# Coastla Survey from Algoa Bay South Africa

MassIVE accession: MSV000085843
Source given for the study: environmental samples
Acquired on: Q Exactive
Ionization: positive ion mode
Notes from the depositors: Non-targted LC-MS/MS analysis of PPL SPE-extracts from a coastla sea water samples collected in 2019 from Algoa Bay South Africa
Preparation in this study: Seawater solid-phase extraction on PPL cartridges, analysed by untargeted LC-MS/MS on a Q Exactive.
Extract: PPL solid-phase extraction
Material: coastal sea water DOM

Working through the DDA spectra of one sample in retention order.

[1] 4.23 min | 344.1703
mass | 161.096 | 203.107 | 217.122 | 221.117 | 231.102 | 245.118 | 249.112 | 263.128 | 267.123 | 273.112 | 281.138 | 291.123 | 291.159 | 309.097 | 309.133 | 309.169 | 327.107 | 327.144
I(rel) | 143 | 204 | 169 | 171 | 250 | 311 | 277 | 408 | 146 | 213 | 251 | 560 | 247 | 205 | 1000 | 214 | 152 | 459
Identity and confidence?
C16H26NO7+; most likely C16H22O7 as [M+NH4]+. No structure assigned.
Peaks: 203.107 = C13H15O2+; 217.122 = C14H17O2+; 221.117 = C13H17O3+; 231.102 = C14H15O3+; 245.118 = C15H17O3+ (CH9NO4 lost); 249.112 = C14H17O4+ (C2H9NO3 lost); 263.128 = C15H19O4+ (CH7NO3 lost); 267.123 = C14H19O5+ (C2H7NO2 lost); 273.112 = C16H17O4+ (H9NO3 lost); 281.138 = C15H21O5+ (CH5NO2 lost); 291.123 = C16H19O5+ (2 H2O + NH3 lost); 309.133 = C16H21O6+ (H2O + NH3 lost); 327.144 = C16H23O7+ (NH3 lost)

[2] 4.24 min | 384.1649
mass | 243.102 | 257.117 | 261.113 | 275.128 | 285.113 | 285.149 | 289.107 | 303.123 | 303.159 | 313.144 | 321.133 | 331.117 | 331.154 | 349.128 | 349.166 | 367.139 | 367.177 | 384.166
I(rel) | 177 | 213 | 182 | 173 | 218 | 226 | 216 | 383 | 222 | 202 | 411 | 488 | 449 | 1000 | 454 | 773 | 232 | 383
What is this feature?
C18H26NO8+; most likely C18H22O8 as [M+NH4]+. No structure assigned.
Peaks: 243.102 = C15H15O3+; 257.117 = C16H17O3+; 261.113 = C15H17O4+; 275.128 = C16H19O4+; 285.113 = C17H17O4+ (CH9NO4 lost); 289.107 = C16H17O5+ (C2H9NO3 lost); 303.123 = C17H19O5+ (CH7NO3 lost); 321.133 = C17H21O6+ (CH5NO2 lost); 331.117 = C18H19O6+ (2 H2O + NH3 lost); 349.128 = C18H21O7+ (H2O + NH3 lost); 367.139 = C18H23O8+ (NH3 lost); 384.166 = C18H26NO8+ (precursor)

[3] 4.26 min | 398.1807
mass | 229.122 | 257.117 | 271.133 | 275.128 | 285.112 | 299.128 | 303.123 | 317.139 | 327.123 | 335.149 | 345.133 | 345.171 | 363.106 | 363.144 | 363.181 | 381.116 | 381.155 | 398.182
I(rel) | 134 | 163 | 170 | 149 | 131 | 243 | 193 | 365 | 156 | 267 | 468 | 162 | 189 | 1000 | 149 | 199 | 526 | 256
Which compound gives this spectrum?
C19H28NO8+; most likely C19H24O8 as [M+NH4]+. No structure assigned.
Peaks: 229.122 = C15H17O2+; 257.117 = C16H17O3+; 271.133 = C17H19O3+; 275.128 = C16H19O4+; 285.112 = C17H17O4+; 299.128 = C18H19O4+ (CH9NO4 lost); 303.123 = C17H19O5+ (C2H9NO3 lost); 317.139 = C18H21O5+ (CH7NO3 lost); 327.123 = C19H19O5+ (H9NO3 lost); 335.149 = C18H23O6+ (CH5NO2 lost); 345.133 = C19H21O6+ (2 H2O + NH3 lost); 363.144 = C19H23O7+ (H2O + NH3 lost); 381.155 = C19H25O8+ (NH3 lost); 398.182 = C19H28NO8+ (precursor)

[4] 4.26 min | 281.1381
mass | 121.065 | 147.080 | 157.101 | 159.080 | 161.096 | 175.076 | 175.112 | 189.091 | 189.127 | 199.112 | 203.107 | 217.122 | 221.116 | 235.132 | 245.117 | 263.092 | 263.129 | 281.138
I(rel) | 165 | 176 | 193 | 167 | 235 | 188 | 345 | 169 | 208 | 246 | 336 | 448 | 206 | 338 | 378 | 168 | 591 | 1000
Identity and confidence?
Ion formula C15H21O5+; adduct and structure open.
Peaks: 121.065 = C8H9O+; 147.080 = C10H11O+; 159.080 = C11H11O+; 175.076 = C11H11O2+; 189.091 = C12H13O2+ (C3H8O3 lost); 189.127 = C13H17O+ (C2H4O4 lost); 199.112 = C14H15O+ (CH6O4 lost); 203.107 = C13H15O2+ (C2H6O3 lost); 217.122 = C14H17O2+ (CH2O2 + H2O lost); 235.132 = C14H19O3+ (CH2O2 lost); 245.117 = C15H17O3+ (2 H2O lost); 263.129 = C15H19O4+ (H2O lost); 281.138 = C15H21O5+ (precursor)

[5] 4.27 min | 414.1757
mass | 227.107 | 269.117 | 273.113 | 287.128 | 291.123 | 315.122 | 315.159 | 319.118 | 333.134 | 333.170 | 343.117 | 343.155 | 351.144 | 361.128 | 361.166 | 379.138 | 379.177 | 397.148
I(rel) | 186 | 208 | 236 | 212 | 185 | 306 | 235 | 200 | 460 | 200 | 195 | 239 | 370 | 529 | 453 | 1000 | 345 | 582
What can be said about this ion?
C19H28NO9+; most likely C19H24O9 as [M+NH4]+. No structure assigned.
Peaks: 227.107 = C15H15O2+; 269.117 = C17H17O3+; 273.113 = C16H17O4+; 287.128 = C17H19O4+; 291.123 = C16H19O5+; 315.122 = C18H19O5+ (CH9NO4 lost); 319.118 = C17H19O6+ (C2H9NO3 lost); 333.134 = C18H21O6+ (CH7NO3 lost); 343.117 = C19H19O6+ (H9NO3 lost); 351.144 = C18H23O7+ (CH5NO2 lost); 361.128 = C19H21O7+ (2 H2O + NH3 lost); 379.138 = C19H23O8+ (H2O + NH3 lost)

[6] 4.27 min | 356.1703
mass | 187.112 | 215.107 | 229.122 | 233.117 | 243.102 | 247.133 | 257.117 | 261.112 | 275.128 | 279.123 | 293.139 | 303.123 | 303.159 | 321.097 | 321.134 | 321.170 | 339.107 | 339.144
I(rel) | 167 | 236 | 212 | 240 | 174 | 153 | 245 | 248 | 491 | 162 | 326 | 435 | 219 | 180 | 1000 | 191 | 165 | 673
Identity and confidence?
C17H26NO7+; most likely C17H22O7 as [M+NH4]+. No structure assigned.
Peaks: 215.107 = C14H15O2+; 229.122 = C15H17O2+; 233.117 = C14H17O3+; 243.102 = C15H15O3+; 247.133 = C15H19O3+; 257.117 = C16H17O3+ (CH9NO4 lost); 261.112 = C15H17O4+ (C2H9NO3 lost); 275.128 = C16H19O4+ (CH7NO3 lost); 279.123 = C15H19O5+ (C2H7NO2 lost); 293.139 = C16H21O5+ (CH5NO2 lost); 303.123 = C17H19O5+ (2 H2O + NH3 lost); 321.134 = C17H21O6+ (H2O + NH3 lost); 339.144 = C17H23O7+ (NH3 lost)

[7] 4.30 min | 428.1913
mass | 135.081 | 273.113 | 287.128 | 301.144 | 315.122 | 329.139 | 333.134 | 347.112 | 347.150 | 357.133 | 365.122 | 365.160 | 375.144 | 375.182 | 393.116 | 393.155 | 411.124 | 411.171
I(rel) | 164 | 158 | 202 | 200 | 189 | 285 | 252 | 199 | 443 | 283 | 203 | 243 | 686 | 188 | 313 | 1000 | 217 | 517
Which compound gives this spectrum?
C20H30NO9+; most likely C20H26O9 as [M+NH4]+. No structure assigned.
Peaks: 287.128 = C17H19O4+; 301.144 = C18H21O4+; 315.122 = C18H19O5+; 329.139 = C19H21O5+ (CH9NO4 lost); 333.134 = C18H21O6+ (C2H9NO3 lost); 347.112 = C18H19O7+ (C2H11NO2 lost); 347.150 = C19H23O6+ (CH7NO3 lost); 357.133 = C20H21O6+ (H9NO3 lost); 365.122 = C18H21O8+ (C2H9NO lost); 365.160 = C19H25O7+ (CH5NO2 lost); 375.144 = C20H23O7+ (2 H2O + NH3 lost); 393.155 = C20H25O8+ (H2O + NH3 lost)

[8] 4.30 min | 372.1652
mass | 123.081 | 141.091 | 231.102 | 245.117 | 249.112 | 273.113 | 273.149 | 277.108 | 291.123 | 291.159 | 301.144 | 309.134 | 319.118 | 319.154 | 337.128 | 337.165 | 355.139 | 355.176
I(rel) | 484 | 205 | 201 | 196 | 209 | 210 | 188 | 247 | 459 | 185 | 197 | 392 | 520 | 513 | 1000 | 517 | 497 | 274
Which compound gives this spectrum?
C17H26NO8+; most likely C17H22O8 as [M+NH4]+. No structure assigned.
Peaks: 141.091 = C8H13O2+; 231.102 = C14H15O3+; 245.117 = C15H17O3+; 249.112 = C14H17O4+; 273.113 = C16H17O4+ (CH9NO4 lost); 277.108 = C15H17O5+ (C2H9NO3 lost); 291.123 = C16H19O5+ (CH7NO3 lost); 309.134 = C16H21O6+ (CH5NO2 lost); 319.118 = C17H19O6+ (2 H2O + NH3 lost); 337.128 = C17H21O7+ (H2O + NH3 lost); 355.139 = C17H23O8+ (NH3 lost)

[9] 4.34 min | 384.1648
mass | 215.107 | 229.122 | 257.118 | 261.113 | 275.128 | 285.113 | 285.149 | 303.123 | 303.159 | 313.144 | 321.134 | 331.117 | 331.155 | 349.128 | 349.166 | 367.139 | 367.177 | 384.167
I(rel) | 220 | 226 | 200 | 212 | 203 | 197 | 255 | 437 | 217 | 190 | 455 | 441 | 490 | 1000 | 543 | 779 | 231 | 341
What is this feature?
C18H26NO8+; most likely C18H22O8 as [M+NH4]+. No structure assigned.
Peaks: 215.107 = C14H15O2+; 229.122 = C15H17O2+; 257.118 = C16H17O3+; 261.113 = C15H17O4+; 275.128 = C16H19O4+; 285.113 = C17H17O4+ (CH9NO4 lost); 303.123 = C17H19O5+ (CH7NO3 lost); 321.134 = C17H21O6+ (CH5NO2 lost); 331.117 = C18H19O6+ (2 H2O + NH3 lost); 349.128 = C18H21O7+ (H2O + NH3 lost); 367.139 = C18H23O8+ (NH3 lost); 384.167 = C18H26NO8+ (precursor)

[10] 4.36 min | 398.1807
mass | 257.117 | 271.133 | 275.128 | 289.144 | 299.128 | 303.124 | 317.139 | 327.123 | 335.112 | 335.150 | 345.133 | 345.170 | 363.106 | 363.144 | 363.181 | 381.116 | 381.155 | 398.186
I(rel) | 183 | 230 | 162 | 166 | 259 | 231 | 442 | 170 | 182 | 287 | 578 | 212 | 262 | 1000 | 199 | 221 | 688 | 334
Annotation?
C19H28NO8+; most likely C19H24O8 as [M+NH4]+. No structure assigned.
Peaks: 257.117 = C16H17O3+; 271.133 = C17H19O3+; 275.128 = C16H19O4+; 289.144 = C17H21O4+; 299.128 = C18H19O4+ (CH9NO4 lost); 303.124 = C17H19O5+ (C2H9NO3 lost); 317.139 = C18H21O5+ (CH7NO3 lost); 327.123 = C19H19O5+ (H9NO3 lost); 335.112 = C17H19O7+ (C2H9NO lost); 335.150 = C18H23O6+ (CH5NO2 lost); 345.133 = C19H21O6+ (2 H2O + NH3 lost); 363.144 = C19H23O7+ (H2O + NH3 lost); 381.155 = C19H25O8+ (NH3 lost)

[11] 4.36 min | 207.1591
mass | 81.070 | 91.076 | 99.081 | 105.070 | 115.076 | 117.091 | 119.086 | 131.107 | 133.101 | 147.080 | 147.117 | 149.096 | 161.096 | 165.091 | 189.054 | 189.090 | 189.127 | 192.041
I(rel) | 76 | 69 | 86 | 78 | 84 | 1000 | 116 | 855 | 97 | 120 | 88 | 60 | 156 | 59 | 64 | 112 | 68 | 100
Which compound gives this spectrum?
C10H23O4+; most likely C10H22O4 as [M+H]+. No structure assigned. Class: Organooxygen compounds.
Peaks: 81.070 = C6H9+; 91.076 = C4H11O2+; 99.081 = C6H11O+; 105.070 = C8H9+; 117.091 = C6H13O2+ (C4H10O2 lost); 119.086 = C9H11+ (CH12O4 lost); 131.107 = C7H15O2+ (C3H8O2 lost)

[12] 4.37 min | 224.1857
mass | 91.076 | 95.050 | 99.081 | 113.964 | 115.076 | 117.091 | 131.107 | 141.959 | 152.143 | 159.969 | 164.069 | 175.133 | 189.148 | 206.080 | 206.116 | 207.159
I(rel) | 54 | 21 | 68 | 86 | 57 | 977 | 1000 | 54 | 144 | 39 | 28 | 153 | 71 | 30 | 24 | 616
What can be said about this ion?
C10H26NO4+; most likely C10H22O4 as [M+NH4]+. No structure assigned.
Peaks: 91.076 = C4H11O2+; 99.081 = C6H11O+; 115.076 = C6H11O2+; 117.091 = C6H13O2+; 131.107 = C7H15O2+ (C3H11NO2 lost); 152.143 = C10H18N+ (H8O4 lost); 175.133 = C9H19O3+ (CH7NO lost); 189.148 = C10H21O3+ (H2O + NH3 lost); 207.159 = C10H23O4+ (NH3 lost)
Possible structures for C10H22O4 [M+NH4]+ (probability): COCC(C)OCC(C)OCC(C)O (0.08); 3-[3-(3-methoxypropoxy)propoxy]propan-1-ol, COCCCOCCCOCCCO (0.07); 1-[1-(2-methoxypropoxy)propan-2-yloxy]propan-2-ol, COC(C)COCC(C)OCC(C)O (0.07); 1-[2-(2-methoxypropoxy)propoxy]propan-2-ol, COC(C)COC(C)COCC(C)O (0.03); something else (0.75)

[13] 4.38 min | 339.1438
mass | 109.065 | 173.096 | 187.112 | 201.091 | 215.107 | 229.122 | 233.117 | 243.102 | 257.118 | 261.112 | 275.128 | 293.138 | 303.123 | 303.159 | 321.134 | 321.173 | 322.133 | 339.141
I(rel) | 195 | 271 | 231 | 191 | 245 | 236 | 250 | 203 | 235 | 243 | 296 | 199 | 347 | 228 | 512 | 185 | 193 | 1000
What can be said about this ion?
No confident match or formula.

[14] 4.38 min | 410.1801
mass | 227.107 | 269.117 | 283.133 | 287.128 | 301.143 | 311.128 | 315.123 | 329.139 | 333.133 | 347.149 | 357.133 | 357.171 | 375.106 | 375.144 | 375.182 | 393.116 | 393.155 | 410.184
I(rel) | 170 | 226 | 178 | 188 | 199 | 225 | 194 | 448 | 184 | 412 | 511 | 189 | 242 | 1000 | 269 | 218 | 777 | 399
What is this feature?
C20H28NO8+; most likely C20H24O8 as [M+NH4]+. No structure assigned.
Peaks: 227.107 = C15H15O2+; 269.117 = C17H17O3+; 283.133 = C18H19O3+; 287.128 = C17H19O4+; 301.143 = C18H21O4+; 311.128 = C19H19O4+ (CH9NO4 lost); 315.123 = C18H19O5+ (C2H9NO3 lost); 329.139 = C19H21O5+ (CH7NO3 lost); 333.133 = C18H21O6+ (C2H7NO2 lost); 347.149 = C19H23O6+ (CH5NO2 lost); 357.133 = C20H21O6+ (2 H2O + NH3 lost); 375.144 = C20H23O7+ (H2O + NH3 lost); 393.155 = C20H25O8+ (NH3 lost); 410.184 = C20H28NO8+ (precursor)

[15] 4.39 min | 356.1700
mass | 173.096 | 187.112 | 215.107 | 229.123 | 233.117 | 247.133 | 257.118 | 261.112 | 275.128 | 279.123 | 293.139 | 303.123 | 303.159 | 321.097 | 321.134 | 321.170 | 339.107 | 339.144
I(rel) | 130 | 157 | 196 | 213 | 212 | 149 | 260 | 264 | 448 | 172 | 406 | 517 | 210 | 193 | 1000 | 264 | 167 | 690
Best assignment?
C17H26NO7+; most likely C17H22O7 as [M+NH4]+. No structure assigned.
Peaks: 215.107 = C14H15O2+; 229.123 = C15H17O2+; 233.117 = C14H17O3+; 247.133 = C15H19O3+; 257.118 = C16H17O3+ (CH9NO4 lost); 261.112 = C15H17O4+ (C2H9NO3 lost); 275.128 = C16H19O4+ (CH7NO3 lost); 279.123 = C15H19O5+ (C2H7NO2 lost); 293.139 = C16H21O5+ (CH5NO2 lost); 303.123 = C17H19O5+ (2 H2O + NH3 lost); 321.134 = C17H21O6+ (H2O + NH3 lost); 339.144 = C17H23O7+ (NH3 lost)

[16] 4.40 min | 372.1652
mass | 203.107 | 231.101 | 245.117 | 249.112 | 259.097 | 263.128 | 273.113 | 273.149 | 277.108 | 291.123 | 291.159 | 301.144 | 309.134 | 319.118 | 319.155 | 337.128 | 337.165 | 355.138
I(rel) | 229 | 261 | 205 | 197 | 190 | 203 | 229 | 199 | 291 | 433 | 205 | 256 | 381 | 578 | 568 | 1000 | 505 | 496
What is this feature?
C17H26NO8+; most likely C17H22O8 as [M+NH4]+. No structure assigned.
Peaks: 203.107 = C13H15O2+; 231.101 = C14H15O3+; 245.117 = C15H17O3+; 249.112 = C14H17O4+; 259.097 = C15H15O4+; 263.128 = C15H19O4+; 273.113 = C16H17O4+ (CH9NO4 lost); 277.108 = C15H17O5+ (C2H9NO3 lost); 291.123 = C16H19O5+ (CH7NO3 lost); 309.134 = C16H21O6+ (CH5NO2 lost); 319.118 = C17H19O6+ (2 H2O + NH3 lost); 337.128 = C17H21O7+ (H2O + NH3 lost); 355.138 = C17H23O8+ (NH3 lost)

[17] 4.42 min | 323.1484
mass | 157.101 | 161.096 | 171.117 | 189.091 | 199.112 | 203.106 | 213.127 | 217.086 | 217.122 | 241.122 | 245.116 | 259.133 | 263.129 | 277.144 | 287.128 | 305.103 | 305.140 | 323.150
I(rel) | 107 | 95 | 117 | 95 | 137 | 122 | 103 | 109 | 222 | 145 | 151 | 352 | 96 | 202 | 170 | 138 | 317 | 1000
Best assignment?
Ion formula C17H23O6+; adduct and structure open.
Peaks: 171.117 = C13H15+; 189.091 = C12H13O2+; 199.112 = C14H15O+; 203.106 = C13H15O2+; 213.127 = C15H17O+; 217.086 = C13H13O3+; 217.122 = C14H17O2+; 241.122 = C16H17O2+ (CH6O4 lost); 259.133 = C16H19O3+ (CH2O2 + H2O lost); 277.144 = C16H21O4+ (CH2O2 lost); 287.128 = C17H19O4+ (2 H2O lost); 323.150 = C17H23O6+ (precursor)

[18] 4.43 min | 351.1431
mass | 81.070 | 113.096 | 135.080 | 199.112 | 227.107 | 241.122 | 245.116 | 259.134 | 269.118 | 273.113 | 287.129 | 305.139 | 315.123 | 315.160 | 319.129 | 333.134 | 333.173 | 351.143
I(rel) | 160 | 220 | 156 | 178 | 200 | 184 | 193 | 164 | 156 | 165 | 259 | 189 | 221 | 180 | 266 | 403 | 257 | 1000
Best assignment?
C18H23O7+; most likely C18H22O7 as [M+H]+. No structure assigned.
Peaks: 81.070 = C6H9+; 113.096 = C7H13O+; 199.112 = C14H15O+; 227.107 = C15H15O2+; 241.122 = C16H17O2+; 259.134 = C16H19O3+ (C2H4O4 lost); 269.118 = C17H17O3+ (CH6O4 lost); 305.139 = C17H21O5+ (CH2O2 lost); 315.123 = C18H19O5+ (2 H2O lost); 333.134 = C18H21O6+ (H2O lost); 351.143 = C18H23O7+ (precursor)

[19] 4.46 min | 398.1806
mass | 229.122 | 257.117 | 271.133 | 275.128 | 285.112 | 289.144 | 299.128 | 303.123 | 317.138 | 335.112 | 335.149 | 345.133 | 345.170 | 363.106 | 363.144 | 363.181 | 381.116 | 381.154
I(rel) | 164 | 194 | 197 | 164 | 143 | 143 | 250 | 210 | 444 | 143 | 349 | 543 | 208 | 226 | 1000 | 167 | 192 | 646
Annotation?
C19H28NO8+; most likely C19H24O8 as [M+NH4]+. No structure assigned.
Peaks: 229.122 = C15H17O2+; 257.117 = C16H17O3+; 271.133 = C17H19O3+; 275.128 = C16H19O4+; 285.112 = C17H17O4+; 289.144 = C17H21O4+; 299.128 = C18H19O4+ (CH9NO4 lost); 303.123 = C17H19O5+ (C2H9NO3 lost); 317.138 = C18H21O5+ (CH7NO3 lost); 335.112 = C17H19O7+ (C2H9NO lost); 335.149 = C18H23O6+ (CH5NO2 lost); 345.133 = C19H21O6+ (2 H2O + NH3 lost); 363.144 = C19H23O7+ (H2O + NH3 lost); 381.154 = C19H25O8+ (NH3 lost)

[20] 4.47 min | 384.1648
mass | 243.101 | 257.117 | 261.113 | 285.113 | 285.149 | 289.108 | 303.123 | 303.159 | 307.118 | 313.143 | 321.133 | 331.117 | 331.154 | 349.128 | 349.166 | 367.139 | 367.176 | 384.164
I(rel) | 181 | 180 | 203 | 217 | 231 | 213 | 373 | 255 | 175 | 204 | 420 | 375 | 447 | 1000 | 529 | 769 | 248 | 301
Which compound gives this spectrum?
C18H26NO8+; most likely C18H22O8 as [M+NH4]+. No structure assigned.
Peaks: 243.101 = C15H15O3+; 257.117 = C16H17O3+; 261.113 = C15H17O4+; 285.113 = C17H17O4+ (CH9NO4 lost); 289.108 = C16H17O5+ (C2H9NO3 lost); 303.123 = C17H19O5+ (CH7NO3 lost); 307.118 = C16H19O6+ (C2H7NO2 lost); 321.133 = C17H21O6+ (CH5NO2 lost); 331.117 = C18H19O6+ (2 H2O + NH3 lost); 349.128 = C18H21O7+ (H2O + NH3 lost); 367.139 = C18H23O8+ (NH3 lost); 384.164 = C18H26NO8+ (precursor)
